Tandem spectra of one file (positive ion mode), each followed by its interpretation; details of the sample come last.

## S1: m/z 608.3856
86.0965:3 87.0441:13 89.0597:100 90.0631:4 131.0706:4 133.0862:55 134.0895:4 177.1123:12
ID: C26H54O14, [M+NH4]+: HO-PEG13-OH or an isomer (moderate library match). O(CCOCCO)CCOCCOCCOCCOCCOCCOCCOCCOCCOCCOCCO. Retention 167 s.
Peak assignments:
  87.0441: C4H7O2+
  89.0597: C4H9O2+
  133.0862: C6H13O3+
  177.1123: C8H17O4+

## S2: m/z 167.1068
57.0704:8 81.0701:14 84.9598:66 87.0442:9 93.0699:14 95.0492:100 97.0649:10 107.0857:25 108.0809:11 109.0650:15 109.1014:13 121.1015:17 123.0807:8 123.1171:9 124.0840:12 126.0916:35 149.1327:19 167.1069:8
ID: Composition C10H15O2+; not identified further. Estimated probability 1.00. Retention 168 s.
Peak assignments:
  57.0704: C4H9+
  81.0701: C6H9+ (loss of C4H6O2)
  87.0442: C4H7O2+ (loss of C6H8)
  93.0699: C7H9+ (loss of C3H6O2)
  95.0492: C6H7O+ (loss of C4H8O)
  97.0649: C6H9O+ (loss of C4H6O)
  107.0857: C8H11+ (loss of C2H4O2)
  109.0650: C7H9O+ (loss of C3H6O)
  109.1014: C8H13+ (loss of C2H2O2)
  121.1015: C9H13+ (loss of CH2O2)
  123.0807: C8H11O+ (loss of C2H4O)
  123.1171: C9H15+ (loss of CO2)
  167.1069: C10H15O2+ precursor

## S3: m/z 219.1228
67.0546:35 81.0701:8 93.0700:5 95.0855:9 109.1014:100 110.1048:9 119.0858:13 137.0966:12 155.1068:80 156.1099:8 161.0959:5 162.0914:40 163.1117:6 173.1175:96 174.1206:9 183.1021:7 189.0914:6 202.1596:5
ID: Ion C10H19O5+, likely [M+H]+ of C10H18O5; structure open. Estimated probability 0.97. Retention 169 s.
Peak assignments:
  67.0546: C5H7+
  81.0701: C6H9+
  93.0700: C7H9+
  95.0855: C7H11+
  109.1014: C8H13+
  119.0858: C9H11+
  137.0966: C9H13O+ (loss of CH6O4)
  155.1068: C9H15O2+ (loss of CH2O2 + H2O)
  173.1175: C9H17O3+ (loss of CH2O2)
  183.1021: C10H15O3+ (loss of 2 H2O)
Chance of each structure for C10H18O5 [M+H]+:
  2-Hydroxydecanedioic acid, O=C(O)CCCCCCCC(O)C(=O)O: 44%
  none of these: 56%

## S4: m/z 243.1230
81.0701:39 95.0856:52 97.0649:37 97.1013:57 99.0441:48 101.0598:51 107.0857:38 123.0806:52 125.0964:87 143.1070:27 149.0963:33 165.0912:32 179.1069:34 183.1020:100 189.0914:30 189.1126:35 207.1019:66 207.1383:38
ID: Composition C12H19O5+; not identified further. Estimated probability 0.97. Retention 170 s.
Peak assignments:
  81.0701: C6H9+
  95.0856: C7H11+
  97.0649: C6H9O+
  97.1013: C7H13+
  99.0441: C5H7O2+
  101.0598: C5H9O2+
  107.0857: C8H11+
  123.0806: C8H11O+
  125.0964: C8H13O+
  143.1070: C8H15O2+
  149.0963: C10H13O+ (loss of C2H6O4)
  165.0912: C10H13O2+ (loss of C2H6O3)
  179.1069: C11H15O2+ (loss of CH2O2 + H2O)
  183.1020: C10H15O3+ (loss of C2H4O2)
  189.0914: C12H13O2+ (loss of 3 H2O)
  189.1126: C9H17O4+ (loss of C3H2O)
  207.1019: C12H15O3+ (loss of 2 H2O)

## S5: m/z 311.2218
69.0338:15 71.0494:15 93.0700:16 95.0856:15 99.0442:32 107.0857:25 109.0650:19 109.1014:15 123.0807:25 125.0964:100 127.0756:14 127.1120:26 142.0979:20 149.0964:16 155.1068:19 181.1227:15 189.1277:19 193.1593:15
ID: Composition C18H31O4+; not identified further. Estimated probability 1.00. Retention 171 s.
Peak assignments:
  69.0338: C4H5O+
  71.0494: C4H7O+
  93.0700: C7H9+
  95.0856: C7H11+
  99.0442: C5H7O2+
  107.0857: C8H11+
  109.0650: C7H9O+
  109.1014: C8H13+
  123.0807: C8H11O+
  125.0964: C8H13O+
  127.0756: C7H11O2+
  127.1120: C8H15O+
  149.0964: C10H13O+
  155.1068: C9H15O2+
  181.1227: C11H17O2+
  193.1593: C13H21O+

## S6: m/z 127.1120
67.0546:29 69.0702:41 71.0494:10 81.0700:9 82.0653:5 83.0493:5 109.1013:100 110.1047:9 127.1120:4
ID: Composition C8H15O+; not identified further. Estimated probability 1.00. Retention 172 s.
Peak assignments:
  67.0546: C5H7+ (loss of C3H8O)
  69.0702: C5H9+ (loss of C3H6O)
  71.0494: C4H7O+ (loss of C4H8)
  81.0700: C6H9+ (loss of C2H6O)
  83.0493: C5H7O+ (loss of C3H8)
  109.1013: C8H13+ (loss of H2O)
  127.1120: C8H15O+ precursor

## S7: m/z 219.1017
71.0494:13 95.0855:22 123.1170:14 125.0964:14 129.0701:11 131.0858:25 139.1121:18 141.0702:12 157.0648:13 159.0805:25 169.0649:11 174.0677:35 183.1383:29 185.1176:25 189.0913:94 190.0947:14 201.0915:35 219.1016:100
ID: Composition C13H15O3+; not identified further. Estimated probability 1.00. Retention 173 s.
Peak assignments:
  71.0494: C4H7O+
  95.0855: C7H11+
  129.0701: C10H9+ (loss of C3H6O3)
  131.0858: C10H11+ (loss of C3H4O3)
  141.0702: C11H9+ (loss of C2H6O3)
  157.0648: C11H9O+ (loss of C2H6O2)
  159.0805: C11H11O+ (loss of C2H4O2)
  169.0649: C12H9O+ (loss of CH6O2)
  174.0677: C11H10O2+•
  189.0913: C12H13O2+ (loss of CH2O)
  201.0915: C13H13O2+ (loss of H2O)
  219.1016: C13H15O3+ precursor

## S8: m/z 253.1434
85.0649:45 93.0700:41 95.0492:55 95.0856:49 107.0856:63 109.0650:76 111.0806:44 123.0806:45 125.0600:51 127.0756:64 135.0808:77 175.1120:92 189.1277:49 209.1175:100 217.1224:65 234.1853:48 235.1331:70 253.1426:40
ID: Tentative composition C14H21O4+. Estimated probability 0.88. Retention 173 s.
Peak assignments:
  85.0649: C5H9O+
  93.0700: C7H9+
  95.0492: C6H7O+
  95.0856: C7H11+
  107.0856: C8H11+
  109.0650: C7H9O+
  111.0806: C7H11O+
  123.0806: C8H11O+
  125.0600: C7H9O2+
  127.0756: C7H11O2+
  135.0808: C9H11O+
  175.1120: C12H15O+ (loss of C2H6O3)
  189.1277: C13H17O+ (loss of CH2O2 + H2O)
  209.1175: C12H17O3+ (loss of C2H4O)
  217.1224: C14H17O2+ (loss of 2 H2O)
  235.1331: C14H19O3+ (loss of H2O)
  253.1426: C14H21O4+ precursor

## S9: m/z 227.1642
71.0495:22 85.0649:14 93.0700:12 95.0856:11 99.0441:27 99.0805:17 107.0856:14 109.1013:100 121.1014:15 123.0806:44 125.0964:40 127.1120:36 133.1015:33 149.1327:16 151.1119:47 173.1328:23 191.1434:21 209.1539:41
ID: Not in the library, but it fragments like 7-methylidene-10-oxo-4-propan-2-ylundec-5-enoic acid (C=C(C=CC(CCC(=O)O)C(C)C)CCC(C)=O) offset by -26.0157 = -C2H2. Formula C13H22O3, [M+H]+. The formula is firmer than the structure. Retention 174 s.
Peak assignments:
  71.0495: C4H7O+
  85.0649: C5H9O+
  93.0700: C7H9+
  95.0856: C7H11+
  99.0441: C5H7O2+
  107.0856: C8H11+
  109.1013: C8H13+
  121.1014: C9H13+
  123.0806: C8H11O+
  127.1120: C8H15O+
  133.1015: C10H13+ (loss of C3H10O3)
  149.1327: C11H17+ (loss of C2H6O3)
  151.1119: C10H15O+ (loss of C3H8O2)
  173.1328: C13H17+ (loss of 3 H2O)
  191.1434: C13H19O+ (loss of 2 H2O)
  209.1539: C13H21O2+ (loss of H2O)

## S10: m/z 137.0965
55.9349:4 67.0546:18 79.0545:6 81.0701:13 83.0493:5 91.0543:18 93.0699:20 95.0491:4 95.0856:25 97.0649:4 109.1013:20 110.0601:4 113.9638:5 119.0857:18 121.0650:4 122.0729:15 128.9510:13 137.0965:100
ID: Composition C9H13O+; not identified further. Estimated probability 1.00. Retention 174 s.
Peak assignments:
  67.0546: C5H7+ (loss of C4H6O)
  79.0545: C6H7+ (loss of C3H6O)
  81.0701: C6H9+ (loss of C3H4O)
  83.0493: C5H7O+ (loss of C4H6)
  91.0543: C7H7+ (loss of C2H6O)
  93.0699: C7H9+ (loss of C2H4O)
  95.0491: C6H7O+ (loss of C3H6)
  95.0856: C7H11+ (loss of C2H2O)
  97.0649: C6H9O+ (loss of C3H4)
  109.1013: C8H13+ (loss of CO)
  119.0857: C9H11+ (loss of H2O)
  121.0650: C8H9O+ (loss of CH4)
  122.0729: C8H10O+•
  137.0965: C9H13O+ precursor

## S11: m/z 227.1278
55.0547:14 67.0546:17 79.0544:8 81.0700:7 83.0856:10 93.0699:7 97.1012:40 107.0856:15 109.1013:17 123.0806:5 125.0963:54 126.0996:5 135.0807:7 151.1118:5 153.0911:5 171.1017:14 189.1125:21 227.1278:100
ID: Composition C12H19O4+; not identified further. Estimated probability 1.00. Retention 175 s.
Peak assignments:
  55.0547: C4H7+
  67.0546: C5H7+
  79.0544: C6H7+
  81.0700: C6H9+
  83.0856: C6H11+
  93.0699: C7H9+
  97.1012: C7H13+
  107.0856: C8H11+
  109.1013: C8H13+
  123.0806: C8H11O+
  125.0963: C8H13O+
  135.0807: C9H11O+ (loss of C3H8O3)
  151.1118: C10H15O+ (loss of C2H4O3)
  153.0911: C9H13O2+ (loss of C3H6O2)
  171.1017: C9H15O3+ (loss of C3H4O)
  189.1125: C9H17O4+ (loss of C3H2)
  227.1278: C12H19O4+ precursor

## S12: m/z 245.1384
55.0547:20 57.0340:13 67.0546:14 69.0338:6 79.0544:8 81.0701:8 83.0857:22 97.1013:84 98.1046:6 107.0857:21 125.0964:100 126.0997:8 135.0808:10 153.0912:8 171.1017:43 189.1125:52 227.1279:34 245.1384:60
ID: Composition C12H21O5+; not identified further. Estimated probability 1.00. Retention 176 s.
Peak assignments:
  55.0547: C4H7+
  57.0340: C3H5O+
  67.0546: C5H7+
  69.0338: C4H5O+
  79.0544: C6H7+
  81.0701: C6H9+
  83.0857: C6H11+
  97.1013: C7H13+
  107.0857: C8H11+
  125.0964: C8H13O+
  135.0808: C9H11O+
  153.0912: C9H13O2+ (loss of C3H8O3)
  171.1017: C9H15O3+ (loss of C3H6O2)
  189.1125: C9H17O4+ (loss of C3H4O)
  227.1279: C12H19O4+ (loss of H2O)
  245.1384: C12H21O5+ precursor

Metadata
Organism: Homo sapiens
Instrument: Q Exactive
Study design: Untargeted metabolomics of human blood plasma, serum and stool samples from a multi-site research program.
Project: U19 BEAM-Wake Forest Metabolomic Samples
